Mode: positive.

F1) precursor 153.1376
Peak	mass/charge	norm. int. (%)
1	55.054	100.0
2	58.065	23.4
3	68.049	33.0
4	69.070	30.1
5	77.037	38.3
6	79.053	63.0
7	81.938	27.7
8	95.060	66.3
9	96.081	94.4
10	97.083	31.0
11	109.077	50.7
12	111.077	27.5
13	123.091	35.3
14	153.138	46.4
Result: Composition C9H17N2+; not identified further. Eluted at 2.7 min.
Peak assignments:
- m/z 153.138 precursor
- m/z 123.091 C7H11N2+ (loss of C2H6)
- m/z 109.077 C6H9N2+ (loss of C3H8)
- m/z 96.081 C6H10N+ (loss of C3H7N)
- m/z 95.060 C5H7N2+ (loss of C4H10)
- m/z 79.053 C6H7+ (loss of C3H10N2)
- m/z 69.070 C5H9+ (loss of C4H8N2)
- m/z 68.049 C4H6N+ (loss of C5H11N)
- m/z 58.065 C3H8N+ (loss of C6H9N)
- m/z 55.054 C4H7+ (loss of C5H10N2)

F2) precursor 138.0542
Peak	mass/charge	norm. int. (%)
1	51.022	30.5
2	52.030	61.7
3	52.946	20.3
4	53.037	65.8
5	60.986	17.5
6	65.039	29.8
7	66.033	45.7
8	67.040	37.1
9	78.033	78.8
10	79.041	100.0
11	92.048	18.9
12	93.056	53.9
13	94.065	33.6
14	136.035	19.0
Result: Composition C7H8NO2+; not identified further. Likely class: Pyridines and derivatives. Eluted at 2.6 min.
Peak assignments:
- m/z 94.065 C6H8N+ (loss of CO2)
- m/z 92.048 C6H6N+ (loss of CH2O2)
- m/z 78.033 C5H4N+ (loss of C2H4O2)
- m/z 66.033 C4H4N+ (loss of C3H4O2)
- m/z 65.039 C5H5+ (loss of C2H3NO2)
- m/z 51.022 C4H3+ (loss of C3H5NO2)

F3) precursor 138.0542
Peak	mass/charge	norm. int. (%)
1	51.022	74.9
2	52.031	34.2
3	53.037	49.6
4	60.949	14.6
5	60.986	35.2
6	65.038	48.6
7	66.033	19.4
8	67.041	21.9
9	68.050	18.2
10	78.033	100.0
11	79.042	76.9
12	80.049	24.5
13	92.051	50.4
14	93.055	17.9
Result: Composition C7H8NO2+; not identified further. Likely class: Pyridines and derivatives. Eluted at 2.4 min.
Peak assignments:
- m/z 80.049 C5H6N+ (loss of C2H2O2)
- m/z 78.033 C5H4N+ (loss of C2H4O2)
- m/z 68.050 C4H6N+ (loss of C3H2O2)
- m/z 66.033 C4H4N+ (loss of C3H4O2)
- m/z 65.038 C5H5+ (loss of C2H3NO2)
- m/z 51.022 C4H3+ (loss of C3H5NO2)

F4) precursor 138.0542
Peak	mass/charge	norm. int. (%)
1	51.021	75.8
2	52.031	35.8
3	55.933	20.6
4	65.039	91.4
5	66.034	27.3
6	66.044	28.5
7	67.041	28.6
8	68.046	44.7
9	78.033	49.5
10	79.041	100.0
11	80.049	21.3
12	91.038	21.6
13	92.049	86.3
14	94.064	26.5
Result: Composition C7H8NO2+; not identified further. Likely class: Pyridines and derivatives. Eluted at 2.4 min.
Peak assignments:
- m/z 94.064 C6H8N+ (loss of CO2)
- m/z 92.049 C6H6N+ (loss of CH2O2)
- m/z 80.049 C5H6N+ (loss of C2H2O2)
- m/z 78.033 C5H4N+ (loss of C2H4O2)
- m/z 66.034 C4H4N+ (loss of C3H4O2)
- m/z 65.039 C5H5+ (loss of C2H3NO2)
- m/z 51.021 C4H3+ (loss of C3H5NO2)

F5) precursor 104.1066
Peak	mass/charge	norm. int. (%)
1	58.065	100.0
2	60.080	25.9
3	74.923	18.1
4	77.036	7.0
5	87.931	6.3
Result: Composition C5H14NO+; not identified further. Likely class: Organonitrogen compounds. Eluted at 2.5 min.
Peak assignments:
- m/z 60.080 C3H10N+ (loss of C2H4O)
- m/z 58.065 C3H8N+ (loss of C2H6O)

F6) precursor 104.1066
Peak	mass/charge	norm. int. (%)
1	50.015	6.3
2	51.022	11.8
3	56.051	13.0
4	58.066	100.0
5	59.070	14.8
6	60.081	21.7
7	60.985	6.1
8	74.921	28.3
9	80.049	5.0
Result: Composition C5H14NO+; not identified further. Eluted at 2.6 min.
Peak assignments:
- m/z 60.081 C3H10N+ (loss of C2H4O)
- m/z 58.066 C3H8N+ (loss of C2H6O)

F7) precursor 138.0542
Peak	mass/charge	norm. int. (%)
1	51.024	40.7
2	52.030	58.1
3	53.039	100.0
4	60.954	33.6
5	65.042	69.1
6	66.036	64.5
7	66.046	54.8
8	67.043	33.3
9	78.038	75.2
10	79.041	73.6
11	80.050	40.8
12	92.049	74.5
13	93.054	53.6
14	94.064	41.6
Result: Composition C7H8NO2+; not identified further. Likely class: Pyridines and derivatives. Eluted at 2.6 min.
Peak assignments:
- m/z 94.064 C6H8N+ (loss of CO2)
- m/z 92.049 C6H6N+ (loss of CH2O2)
- m/z 80.050 C5H6N+ (loss of C2H2O2)
- m/z 53.039 C4H5+ (loss of C3H3NO2)
- m/z 51.024 C4H3+ (loss of C3H5NO2)

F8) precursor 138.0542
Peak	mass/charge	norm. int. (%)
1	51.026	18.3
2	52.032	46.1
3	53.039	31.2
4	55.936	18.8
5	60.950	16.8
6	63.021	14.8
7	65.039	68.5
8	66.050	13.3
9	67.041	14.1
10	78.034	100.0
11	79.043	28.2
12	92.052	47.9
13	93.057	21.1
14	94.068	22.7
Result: Composition C7H8NO2+; not identified further. Likely class: Pyridines and derivatives. Eluted at 2.6 min.
Peak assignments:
- m/z 78.034 C5H4N+ (loss of C2H4O2)
- m/z 65.039 C5H5+ (loss of C2H3NO2)
- m/z 63.021 C5H3+ (loss of C2H5NO2)
- m/z 53.039 C4H5+ (loss of C3H3NO2)

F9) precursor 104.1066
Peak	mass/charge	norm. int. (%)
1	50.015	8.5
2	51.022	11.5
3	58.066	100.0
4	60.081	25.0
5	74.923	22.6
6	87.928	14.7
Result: Composition C5H14NO+; not identified further. Eluted at 2.6 min.
Peak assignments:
- m/z 60.081 C3H10N+ (loss of C2H4O)
- m/z 58.066 C3H8N+ (loss of C2H6O)

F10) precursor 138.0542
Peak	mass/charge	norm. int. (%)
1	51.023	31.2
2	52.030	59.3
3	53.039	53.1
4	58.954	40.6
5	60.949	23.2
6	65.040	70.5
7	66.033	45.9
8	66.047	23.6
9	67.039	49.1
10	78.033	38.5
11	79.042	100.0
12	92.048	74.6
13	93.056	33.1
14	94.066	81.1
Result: Composition C7H8NO2+; not identified further. Likely class: Pyridines and derivatives. Eluted at 2.7 min.
Peak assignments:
- m/z 94.066 C6H8N+ (loss of CO2)
- m/z 78.033 C5H4N+ (loss of C2H4O2)
- m/z 66.033 C4H4N+ (loss of C3H4O2)
- m/z 53.039 C4H5+ (loss of C3H3NO2)
- m/z 51.023 C4H3+ (loss of C3H5NO2)

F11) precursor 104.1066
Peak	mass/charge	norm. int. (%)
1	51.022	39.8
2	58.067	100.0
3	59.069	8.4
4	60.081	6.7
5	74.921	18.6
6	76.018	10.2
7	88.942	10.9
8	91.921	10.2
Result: Composition C5H14NO+; not identified further. Eluted at 2.5 min.
Peak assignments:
- m/z 60.081 C3H10N+ (loss of C2H4O)
- m/z 58.067 C3H8N+ (loss of C2H6O)

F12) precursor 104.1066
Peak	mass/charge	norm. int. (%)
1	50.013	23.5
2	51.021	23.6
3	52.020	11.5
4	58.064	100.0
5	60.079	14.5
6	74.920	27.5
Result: Composition C5H14NO+; not identified further. Likely class: Organonitrogen compounds. Eluted at 2.7 min.
Peak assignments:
- m/z 60.079 C3H10N+ (loss of C2H4O)
- m/z 58.064 C3H8N+ (loss of C2H6O)

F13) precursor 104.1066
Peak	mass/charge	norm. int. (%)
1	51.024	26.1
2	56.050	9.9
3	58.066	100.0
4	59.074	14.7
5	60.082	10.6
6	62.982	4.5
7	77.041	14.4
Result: Composition C5H14NO+; not identified further. Likely class: Organonitrogen compounds. Eluted at 2.5 min.
Peak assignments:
- m/z 58.066 C3H8N+ (loss of C2H6O)
- m/z 56.050 C3H6N+ (loss of C2H8O)

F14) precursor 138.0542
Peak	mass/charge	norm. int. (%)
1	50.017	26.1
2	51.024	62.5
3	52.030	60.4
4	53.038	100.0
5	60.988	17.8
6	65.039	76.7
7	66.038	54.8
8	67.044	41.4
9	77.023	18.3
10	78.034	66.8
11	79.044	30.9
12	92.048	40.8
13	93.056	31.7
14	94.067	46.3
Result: Composition C7H8NO2+; not identified further. Eluted at 2.5 min.
Peak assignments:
- m/z 92.048 C6H6N+ (loss of CH2O2)
- m/z 78.034 C5H4N+ (loss of C2H4O2)
- m/z 65.039 C5H5+ (loss of C2H3NO2)
- m/z 53.038 C4H5+ (loss of C3H3NO2)
- m/z 51.024 C4H3+ (loss of C3H5NO2)

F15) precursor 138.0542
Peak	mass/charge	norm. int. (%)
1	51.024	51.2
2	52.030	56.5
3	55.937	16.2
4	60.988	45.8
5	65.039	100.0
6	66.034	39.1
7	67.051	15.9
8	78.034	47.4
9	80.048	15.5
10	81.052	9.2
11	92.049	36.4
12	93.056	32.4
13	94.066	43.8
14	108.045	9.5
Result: Composition C7H8NO2+; not identified further. Likely class: Pyridines and derivatives. Eluted at 2.5 min.
Peak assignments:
- m/z 108.045 C6H6NO+ (loss of CH2O)
- m/z 94.066 C6H8N+ (loss of CO2)
- m/z 92.049 C6H6N+ (loss of CH2O2)
- m/z 80.048 C5H6N+ (loss of C2H2O2)
- m/z 78.034 C5H4N+ (loss of C2H4O2)
- m/z 66.034 C4H4N+ (loss of C3H4O2)
- m/z 65.039 C5H5+ (loss of C2H3NO2)
- m/z 51.024 C4H3+ (loss of C3H5NO2)

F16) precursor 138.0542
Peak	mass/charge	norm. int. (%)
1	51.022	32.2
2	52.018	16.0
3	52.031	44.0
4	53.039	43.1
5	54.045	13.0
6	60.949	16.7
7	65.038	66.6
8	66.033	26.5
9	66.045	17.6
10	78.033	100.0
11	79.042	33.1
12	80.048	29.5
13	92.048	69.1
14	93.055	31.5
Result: Composition C7H8NO2+; not identified further. Likely class: Pyridines and derivatives. Eluted at 2.7 min.
Peak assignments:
- m/z 92.048 C6H6N+ (loss of CH2O2)
- m/z 80.048 C5H6N+ (loss of C2H2O2)
- m/z 78.033 C5H4N+ (loss of C2H4O2)
- m/z 66.033 C4H4N+ (loss of C3H4O2)
- m/z 65.038 C5H5+ (loss of C2H3NO2)
- m/z 53.039 C4H5+ (loss of C3H3NO2)
- m/z 52.018 C3H2N+ (loss of C4H6O2)
- m/z 51.022 C4H3+ (loss of C3H5NO2)

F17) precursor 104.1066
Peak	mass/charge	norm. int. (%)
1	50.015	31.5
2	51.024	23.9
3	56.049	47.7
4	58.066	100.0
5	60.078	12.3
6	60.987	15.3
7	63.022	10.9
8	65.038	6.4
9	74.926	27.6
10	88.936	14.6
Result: Composition C5H14NO+; not identified further. Likely class: Organonitrogen compounds. Eluted at 2.6 min.
Peak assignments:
- m/z 58.066 C3H8N+ (loss of C2H6O)
- m/z 56.049 C3H6N+ (loss of C2H8O)

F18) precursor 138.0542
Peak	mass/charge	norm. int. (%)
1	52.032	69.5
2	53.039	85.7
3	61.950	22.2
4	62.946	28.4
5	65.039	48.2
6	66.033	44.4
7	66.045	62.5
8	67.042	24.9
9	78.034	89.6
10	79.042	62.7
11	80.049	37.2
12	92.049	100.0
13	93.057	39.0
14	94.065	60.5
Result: Composition C7H8NO2+; not identified further. Eluted at 2.5 min.
Peak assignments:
- m/z 94.065 C6H8N+ (loss of CO2)
- m/z 92.049 C6H6N+ (loss of CH2O2)
- m/z 80.049 C5H6N+ (loss of C2H2O2)
- m/z 78.034 C5H4N+ (loss of C2H4O2)
- m/z 66.033 C4H4N+ (loss of C3H4O2)
- m/z 65.039 C5H5+ (loss of C2H3NO2)
- m/z 53.039 C4H5+ (loss of C3H3NO2)

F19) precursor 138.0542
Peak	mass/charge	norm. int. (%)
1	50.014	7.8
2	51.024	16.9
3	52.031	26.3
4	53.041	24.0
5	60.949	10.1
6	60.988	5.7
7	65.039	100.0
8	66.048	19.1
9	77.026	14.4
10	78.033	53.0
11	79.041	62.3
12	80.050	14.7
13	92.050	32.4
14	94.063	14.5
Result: Composition C7H8NO2+; not identified further. Eluted at 2.7 min.
Peak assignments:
- m/z 92.050 C6H6N+ (loss of CH2O2)
- m/z 80.050 C5H6N+ (loss of C2H2O2)
- m/z 78.033 C5H4N+ (loss of C2H4O2)
- m/z 65.039 C5H5+ (loss of C2H3NO2)
- m/z 51.024 C4H3+ (loss of C3H5NO2)

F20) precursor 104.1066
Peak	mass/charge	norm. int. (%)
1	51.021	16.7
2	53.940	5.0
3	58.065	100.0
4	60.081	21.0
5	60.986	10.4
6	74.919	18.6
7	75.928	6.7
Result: Composition C5H14NO+; not identified further. Eluted at 2.5 min.
Peak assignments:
- m/z 60.081 C3H10N+ (loss of C2H4O)
- m/z 58.065 C3H8N+ (loss of C2H6O)

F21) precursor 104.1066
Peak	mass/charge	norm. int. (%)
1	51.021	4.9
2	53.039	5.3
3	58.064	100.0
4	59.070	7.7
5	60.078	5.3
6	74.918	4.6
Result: Composition C5H14NO+; not identified further. Likely class: Organonitrogen compounds. Eluted at 2.7 min.
Peak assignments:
- m/z 58.064 C3H8N+ (loss of C2H6O)
- m/z 53.039 C4H5+ (loss of CH9NO)

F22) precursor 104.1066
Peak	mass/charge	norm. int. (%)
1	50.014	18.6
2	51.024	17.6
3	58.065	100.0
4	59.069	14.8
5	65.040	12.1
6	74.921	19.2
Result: Composition C5H14NO+; not identified further. Likely class: Organonitrogen compounds. Eluted at 2.7 min.
Peak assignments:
- m/z 58.065 C3H8N+ (loss of C2H6O)

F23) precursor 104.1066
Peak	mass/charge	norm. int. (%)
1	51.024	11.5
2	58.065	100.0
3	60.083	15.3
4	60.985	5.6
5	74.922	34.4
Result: Composition C5H14NO+; not identified further. Likely class: Organonitrogen compounds. Eluted at 2.7 min.
Peak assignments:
- m/z 58.065 C3H8N+ (loss of C2H6O)

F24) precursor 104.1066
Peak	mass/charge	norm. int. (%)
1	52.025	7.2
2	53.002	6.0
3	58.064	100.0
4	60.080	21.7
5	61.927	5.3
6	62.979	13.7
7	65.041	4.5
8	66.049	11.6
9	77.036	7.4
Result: Composition C5H14NO+; not identified further. Likely class: Organonitrogen compounds. Eluted at 2.5 min.
Peak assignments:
- m/z 60.080 C3H10N+ (loss of C2H4O)
- m/z 58.064 C3H8N+ (loss of C2H6O)

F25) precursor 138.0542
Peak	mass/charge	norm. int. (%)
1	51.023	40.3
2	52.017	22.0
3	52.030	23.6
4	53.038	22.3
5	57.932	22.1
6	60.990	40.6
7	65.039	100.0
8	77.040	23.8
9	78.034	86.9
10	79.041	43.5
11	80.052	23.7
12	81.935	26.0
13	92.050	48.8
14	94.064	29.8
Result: Composition C7H8NO2+; not identified further. Likely class: Pyridines and derivatives. Eluted at 2.6 min.
Peak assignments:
- m/z 94.064 C6H8N+ (loss of CO2)
- m/z 92.050 C6H6N+ (loss of CH2O2)
- m/z 78.034 C5H4N+ (loss of C2H4O2)
- m/z 65.039 C5H5+ (loss of C2H3NO2)
- m/z 53.038 C4H5+ (loss of C3H3NO2)
- m/z 52.017 C3H2N+ (loss of C4H6O2)
- m/z 51.023 C4H3+ (loss of C3H5NO2)

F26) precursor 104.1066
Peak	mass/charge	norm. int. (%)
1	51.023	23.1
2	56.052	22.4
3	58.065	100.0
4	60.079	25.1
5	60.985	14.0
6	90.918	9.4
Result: Composition C5H14NO+; not identified further. Likely class: Organonitrogen compounds. Eluted at 2.7 min.
Peak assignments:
- m/z 58.065 C3H8N+ (loss of C2H6O)

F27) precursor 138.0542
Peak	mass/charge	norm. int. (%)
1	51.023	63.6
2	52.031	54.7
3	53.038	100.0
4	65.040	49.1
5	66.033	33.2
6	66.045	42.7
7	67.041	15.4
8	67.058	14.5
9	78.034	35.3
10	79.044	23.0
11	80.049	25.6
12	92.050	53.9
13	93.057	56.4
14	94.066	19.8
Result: Composition C7H8NO2+; not identified further. Likely class: Pyridines and derivatives. Eluted at 2.6 min.
Peak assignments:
- m/z 94.066 C6H8N+ (loss of CO2)
- m/z 92.050 C6H6N+ (loss of CH2O2)
- m/z 80.049 C5H6N+ (loss of C2H2O2)
- m/z 78.034 C5H4N+ (loss of C2H4O2)
- m/z 66.033 C4H4N+ (loss of C3H4O2)
- m/z 65.040 C5H5+ (loss of C2H3NO2)
- m/z 53.038 C4H5+ (loss of C3H3NO2)
- m/z 51.023 C4H3+ (loss of C3H5NO2)

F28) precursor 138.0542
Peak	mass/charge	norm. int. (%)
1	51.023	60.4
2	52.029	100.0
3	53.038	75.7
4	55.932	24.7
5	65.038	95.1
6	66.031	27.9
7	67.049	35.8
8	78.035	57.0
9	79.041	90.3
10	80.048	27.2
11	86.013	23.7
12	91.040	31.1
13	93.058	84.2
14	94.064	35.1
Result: Composition C7H8NO2+; not identified further. Likely class: Pyridines and derivatives. Eluted at 2.5 min.
Peak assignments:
- m/z 80.048 C5H6N+ (loss of C2H2O2)
- m/z 78.035 C5H4N+ (loss of C2H4O2)
- m/z 65.038 C5H5+ (loss of C2H3NO2)
- m/z 53.038 C4H5+ (loss of C3H3NO2)
- m/z 51.023 C4H3+ (loss of C3H5NO2)

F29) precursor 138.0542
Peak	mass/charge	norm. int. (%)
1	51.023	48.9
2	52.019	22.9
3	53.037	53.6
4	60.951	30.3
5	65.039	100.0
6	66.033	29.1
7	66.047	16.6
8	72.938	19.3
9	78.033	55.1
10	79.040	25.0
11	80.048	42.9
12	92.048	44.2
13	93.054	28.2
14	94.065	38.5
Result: Composition C7H8NO2+; not identified further. Likely class: Pyridines and derivatives. Eluted at 2.5 min.
Peak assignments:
- m/z 94.065 C6H8N+ (loss of CO2)
- m/z 92.048 C6H6N+ (loss of CH2O2)
- m/z 78.033 C5H4N+ (loss of C2H4O2)
- m/z 66.033 C4H4N+ (loss of C3H4O2)
- m/z 65.039 C5H5+ (loss of C2H3NO2)
- m/z 52.019 C3H2N+ (loss of C4H6O2)
- m/z 51.023 C4H3+ (loss of C3H5NO2)

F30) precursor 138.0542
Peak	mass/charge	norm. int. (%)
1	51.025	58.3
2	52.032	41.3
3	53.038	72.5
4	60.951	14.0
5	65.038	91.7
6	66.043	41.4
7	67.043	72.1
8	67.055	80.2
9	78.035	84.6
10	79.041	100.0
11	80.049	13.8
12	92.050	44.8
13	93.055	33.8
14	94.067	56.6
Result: Composition C7H8NO2+; not identified further. Likely class: Pyridines and derivatives. Eluted at 2.6 min.
Peak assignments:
- m/z 92.050 C6H6N+ (loss of CH2O2)
- m/z 80.049 C5H6N+ (loss of C2H2O2)
- m/z 78.035 C5H4N+ (loss of C2H4O2)
- m/z 67.055 C5H7+ (loss of C2HNO2)
- m/z 65.038 C5H5+ (loss of C2H3NO2)
- m/z 53.038 C4H5+ (loss of C3H3NO2)

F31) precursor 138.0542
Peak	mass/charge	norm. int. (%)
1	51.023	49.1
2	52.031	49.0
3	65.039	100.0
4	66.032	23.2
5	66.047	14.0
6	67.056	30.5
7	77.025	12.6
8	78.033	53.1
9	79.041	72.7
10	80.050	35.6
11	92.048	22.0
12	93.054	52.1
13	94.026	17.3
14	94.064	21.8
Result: Composition C7H8NO2+; not identified further. Likely class: Pyridines and derivatives. Eluted at 2.5 min.
Peak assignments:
- m/z 94.064 C6H8N+ (loss of CO2)
- m/z 80.050 C5H6N+ (loss of C2H2O2)
- m/z 78.033 C5H4N+ (loss of C2H4O2)
- m/z 65.039 C5H5+ (loss of C2H3NO2)
- m/z 51.023 C4H3+ (loss of C3H5NO2)

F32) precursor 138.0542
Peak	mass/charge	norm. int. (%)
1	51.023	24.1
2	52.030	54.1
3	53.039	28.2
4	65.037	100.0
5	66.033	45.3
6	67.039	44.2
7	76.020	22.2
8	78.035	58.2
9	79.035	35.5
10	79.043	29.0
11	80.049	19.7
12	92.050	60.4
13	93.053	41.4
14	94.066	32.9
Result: Composition C7H8NO2+; not identified further. Likely class: Pyridines and derivatives. Eluted at 2.5 min.
Peak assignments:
- m/z 94.066 C6H8N+ (loss of CO2)
- m/z 92.050 C6H6N+ (loss of CH2O2)
- m/z 80.049 C5H6N+ (loss of C2H2O2)
- m/z 78.035 C5H4N+ (loss of C2H4O2)
- m/z 66.033 C4H4N+ (loss of C3H4O2)
- m/z 65.037 C5H5+ (loss of C2H3NO2)
- m/z 53.039 C4H5+ (loss of C3H3NO2)
- m/z 51.023 C4H3+ (loss of C3H5NO2)

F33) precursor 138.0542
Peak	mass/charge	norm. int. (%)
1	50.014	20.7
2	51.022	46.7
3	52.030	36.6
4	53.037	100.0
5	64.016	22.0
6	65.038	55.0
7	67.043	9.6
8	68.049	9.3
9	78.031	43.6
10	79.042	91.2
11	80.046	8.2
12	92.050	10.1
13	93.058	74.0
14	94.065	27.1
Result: Composition C7H8NO2+; not identified further. Likely class: Pyridines and derivatives. Eluted at 2.6 min.
Peak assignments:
- m/z 94.065 C6H8N+ (loss of CO2)
- m/z 92.050 C6H6N+ (loss of CH2O2)
- m/z 68.049 C4H6N+ (loss of C3H2O2)
- m/z 65.038 C5H5+ (loss of C2H3NO2)
- m/z 53.037 C4H5+ (loss of C3H3NO2)
- m/z 51.022 C4H3+ (loss of C3H5NO2)

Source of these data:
Study design: The study prioritised one sponge extract containing a new alkaloid family.
Preparation in this study: Ethanol extracts partitioned with n-BuOH, analysed by UPLC-QTOF-MS/MS (Agilent 6545); pure compounds run as authentic standards.
Sample: method: UPLC-QTOF MS/MS, Agilent 6545; run type: standard
Dataset: Marine Specimens Lab
MassIVE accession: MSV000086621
